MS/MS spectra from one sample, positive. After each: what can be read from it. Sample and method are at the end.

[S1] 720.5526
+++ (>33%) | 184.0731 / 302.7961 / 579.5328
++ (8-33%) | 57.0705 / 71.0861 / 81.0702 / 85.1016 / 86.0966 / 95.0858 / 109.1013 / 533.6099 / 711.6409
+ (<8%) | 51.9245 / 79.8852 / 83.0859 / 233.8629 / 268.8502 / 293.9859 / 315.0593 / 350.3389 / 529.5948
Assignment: The ion is C39H79NO8P+. It comes off at 14.5 min. Energy setting: 30.
Annotated peaks: 57.0705: C4H9+; 71.0861: C5H11+; 81.0702: C6H9+; 83.0859: C6H11+; 85.1016: C6H13+; 86.0966: C5H12N+; 95.0858: C7H11+; 109.1013: C8H13+; 184.0731: C5H15NO4P+

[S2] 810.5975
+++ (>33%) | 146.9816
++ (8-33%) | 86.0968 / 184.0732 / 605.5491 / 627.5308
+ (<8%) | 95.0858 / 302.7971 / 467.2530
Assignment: Lipid PC 36:1 (C44H86NO8P, [M+Na]+); chains and positions are not fixed. This ion alone may not settle the call. It comes off at 14.5 min. Energy setting: 30.
Annotated peaks: 86.0968: C5H12N+; 95.0858: C7H11+; 146.9816: C2H5NaO4P+; 605.5491: C37H74NaO4+

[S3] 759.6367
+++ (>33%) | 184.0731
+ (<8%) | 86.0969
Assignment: Lipid SM 38:1;O2 (C43H87N2O6P, [M+H]+); chains and positions are not fixed. It comes off at 14.5 min. Energy setting: 30.
Annotated peaks: 184.0731: C5H15NO4P+

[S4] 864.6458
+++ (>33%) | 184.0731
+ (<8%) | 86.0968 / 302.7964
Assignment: Fragments are those of a phosphatidylcholine. Mass fits PC 42:5, C50H90NO8P, as [M+H]+. It comes off at 14.5 min. Energy setting: 30.
Annotated peaks: 86.0968: C5H12N+; 184.0731: C5H15NO4P+

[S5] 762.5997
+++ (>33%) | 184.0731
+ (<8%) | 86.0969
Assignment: Lipid PC 34:0 (C42H84NO8P, [M+H]+); chains and positions are not fixed. It comes off at 14.5 min. Energy setting: 30.
Annotated peaks: 184.0731: C5H15NO4P+

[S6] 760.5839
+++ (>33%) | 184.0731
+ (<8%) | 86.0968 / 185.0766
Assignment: phosphatidylcholine; PC 34:1; C42H82NO8P; [M+H]+. It comes off at 14.5 min. Energy setting: 30.
Annotated peaks: 86.0968: C5H12N+; 184.0731: C5H15NO4P+

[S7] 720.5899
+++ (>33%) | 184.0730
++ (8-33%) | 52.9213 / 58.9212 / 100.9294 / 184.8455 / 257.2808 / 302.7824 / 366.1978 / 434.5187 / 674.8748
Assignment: Level 3: PC O-32:0 | C40H82NO7P | [M+H]+. It comes off at 14.6 min. Energy setting: 30.
Annotated peaks: 184.0730: C5H15NO4P+

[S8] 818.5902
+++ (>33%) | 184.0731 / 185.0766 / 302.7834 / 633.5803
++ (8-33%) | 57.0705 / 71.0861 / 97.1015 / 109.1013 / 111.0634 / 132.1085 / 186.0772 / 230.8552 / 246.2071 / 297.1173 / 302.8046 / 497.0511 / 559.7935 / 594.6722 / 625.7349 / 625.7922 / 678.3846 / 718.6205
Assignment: Level 3: PS 38:1 | C44H84NO10P | [M+H]+. It comes off at 14.6 min. Energy setting: 30.
Annotated peaks: 57.0705: C4H9+; 71.0861: C5H11+; 97.1015: C7H13+; 109.1013: C8H13+; 246.2071: C13H28NO3+

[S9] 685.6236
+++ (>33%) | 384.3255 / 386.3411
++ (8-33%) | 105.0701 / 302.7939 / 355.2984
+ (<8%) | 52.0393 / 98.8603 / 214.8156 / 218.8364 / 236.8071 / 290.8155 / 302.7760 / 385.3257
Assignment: Not annotated. It comes off at 14.6 min. Energy setting: 30.

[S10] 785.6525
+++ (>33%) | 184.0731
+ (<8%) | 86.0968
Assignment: Lipid SM 40:2;O2 (C45H89N2O6P, [M+H]+); chains and positions are not fixed. It comes off at 14.6 min. Energy setting: 30.
Annotated peaks: 184.0731: C5H15NO4P+

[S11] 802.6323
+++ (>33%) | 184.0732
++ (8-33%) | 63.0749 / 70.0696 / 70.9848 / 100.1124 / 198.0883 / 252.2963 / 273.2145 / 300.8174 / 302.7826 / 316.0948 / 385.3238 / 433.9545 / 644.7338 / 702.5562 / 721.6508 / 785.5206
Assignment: Fragments are those of a phosphatidylcholine. Mass fits PC 37:1, C45H88NO8P, as [M+H]+. It comes off at 14.6 min. Energy setting: 30.
Annotated peaks: 100.1124: C6H14N+; 184.0732: C5H15NO4P+; 198.0883: C10H14O4+•; 316.0948: C13H19NO6P+

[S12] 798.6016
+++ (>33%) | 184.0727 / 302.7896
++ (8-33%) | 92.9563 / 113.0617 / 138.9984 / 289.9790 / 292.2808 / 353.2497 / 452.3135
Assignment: Level 4: C45H85NO8P+. It comes off at 14.6 min. Energy setting: 30.
Annotated peaks: 184.0727: C5H15NO4P+; 452.3135: C22H47NO6P+

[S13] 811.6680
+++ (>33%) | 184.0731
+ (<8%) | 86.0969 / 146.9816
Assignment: Lipid SM 42:3;O2 (C47H91N2O6P, [M+H]+); chains and positions are not fixed. It comes off at 14.6 min. Energy setting: 30.
Annotated peaks: 86.0969: C5H12N+; 184.0731: C5H15NO4P+

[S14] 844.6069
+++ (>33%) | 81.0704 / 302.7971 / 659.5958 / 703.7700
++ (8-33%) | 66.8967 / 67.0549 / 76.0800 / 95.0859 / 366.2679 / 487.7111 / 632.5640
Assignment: PS 40:2, C46H86NO10P, [M+H]+; phosphatidylserine by its class-specific fragments. It comes off at 14.6 min. Energy setting: 30.
Annotated peaks: 67.0549: C5H7+; 81.0704: C6H9+; 95.0859: C7H11+; 632.5640: C40H74NO4+

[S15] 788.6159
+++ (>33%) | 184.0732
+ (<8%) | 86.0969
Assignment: Ion C44H87NO8P+, likely [M+H]+ of C44H86NO8P; structure open. Likely class: Glycerophospholipids. It comes off at 14.6 min. Energy setting: 30.
Annotated peaks: 86.0969: C5H12N+; 184.0732: C5H15NO4P+

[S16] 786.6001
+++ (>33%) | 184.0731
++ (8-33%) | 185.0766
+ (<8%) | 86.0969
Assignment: The ion is C44H85NO8P+. Likely class: Glycerophospholipids. It comes off at 14.6 min. Energy setting: 30.
Annotated peaks: 86.0969: C5H12N+; 184.0731: C5H15NO4P+

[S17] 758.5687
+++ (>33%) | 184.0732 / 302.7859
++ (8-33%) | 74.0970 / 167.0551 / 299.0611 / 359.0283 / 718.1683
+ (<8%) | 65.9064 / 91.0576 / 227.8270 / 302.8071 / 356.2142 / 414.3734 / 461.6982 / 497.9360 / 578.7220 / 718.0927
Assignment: Ion C42H81NO8P+, likely [M+H]+ of C42H80NO8P; structure open. It comes off at 14.6 min. Energy setting: 30.
Annotated peaks: 74.0970: C4H12N+; 184.0732: C5H15NO4P+; 414.3734: C28H48NO+

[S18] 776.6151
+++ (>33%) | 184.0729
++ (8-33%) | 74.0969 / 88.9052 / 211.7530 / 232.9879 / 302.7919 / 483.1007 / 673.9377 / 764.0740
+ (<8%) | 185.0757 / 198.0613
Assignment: Lipid: PC 35:0 (C43H86NO8P, [M+H]+). Only the total of carbons and double bonds is known. It comes off at 14.7 min. Energy setting: 30.
Annotated peaks: 74.0969: C4H12N+; 184.0729: C5H15NO4P+

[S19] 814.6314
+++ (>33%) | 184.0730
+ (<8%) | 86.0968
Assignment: Ion C46H89NO8P+, likely [M+H]+ of C46H88NO8P; structure open. Likely class: Glycerophospholipids. It comes off at 14.7 min. Energy setting: 30.
Annotated peaks: 86.0968: C5H12N+; 184.0730: C5H15NO4P+

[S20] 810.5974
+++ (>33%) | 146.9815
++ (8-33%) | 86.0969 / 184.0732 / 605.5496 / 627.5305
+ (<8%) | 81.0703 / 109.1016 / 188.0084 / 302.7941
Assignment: Lipid PC 36:1 (C44H86NO8P, [M+Na]+); chains and positions are not fixed. This ion alone may not settle the call. It comes off at 14.7 min. Energy setting: 30.
Annotated peaks: 86.0969: C5H12N+; 146.9815: C2H5NaO4P+; 605.5496: C37H74NaO4+

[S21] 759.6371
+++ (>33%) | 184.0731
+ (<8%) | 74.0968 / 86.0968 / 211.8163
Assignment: Level 3: SM 38:1;O2 | C43H87N2O6P | [M+H]+. It comes off at 14.7 min. Energy setting: 30.
Annotated peaks: 184.0731: C5H15NO4P+

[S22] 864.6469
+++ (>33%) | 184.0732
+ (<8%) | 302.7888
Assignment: [M+H]+ of PC 42:5, C50H90NO8P (rule-based lipid annotation). Only the total of carbons and double bonds is known. It comes off at 14.7 min. Energy setting: 30.
Annotated peaks: 184.0732: C5H15NO4P+

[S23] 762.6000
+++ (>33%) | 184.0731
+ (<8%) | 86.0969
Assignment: Level 3: PC 34:0 | C42H84NO8P | [M+H]+. It comes off at 14.7 min. Energy setting: 30.
Annotated peaks: 184.0731: C5H15NO4P+

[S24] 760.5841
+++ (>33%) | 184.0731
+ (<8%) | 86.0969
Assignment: phosphatidylcholine; PC 34:1; C42H82NO8P; [M+H]+. It comes off at 14.7 min. Energy setting: 30.
Annotated peaks: 86.0969: C5H12N+; 184.0731: C5H15NO4P+

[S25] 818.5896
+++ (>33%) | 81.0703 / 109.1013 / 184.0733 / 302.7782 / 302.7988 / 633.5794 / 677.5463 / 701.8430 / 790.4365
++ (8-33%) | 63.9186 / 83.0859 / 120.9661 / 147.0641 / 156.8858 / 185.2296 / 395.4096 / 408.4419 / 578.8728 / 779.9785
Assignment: Lipid: PS 38:1 (C44H84NO10P, [M+H]+). It comes off at 14.8 min. Energy setting: 30.
Annotated peaks: 81.0703: C6H9+; 83.0859: C6H11+; 109.1013: C8H13+

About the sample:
Acquired on: Thermo Q Exactive HF-X Orbitrap
Run type: pooled QC
Method: data-dependent MS2, positive mode
Sample metadata: chromatography: Reversed phase; Thermo Accucore C30 (150 x 2.1mm,2.6um); material: Hep3B Cells
Title: Hep3B PNPLA3 wild type and PNPLA3(I148M) lipidomics
Accession: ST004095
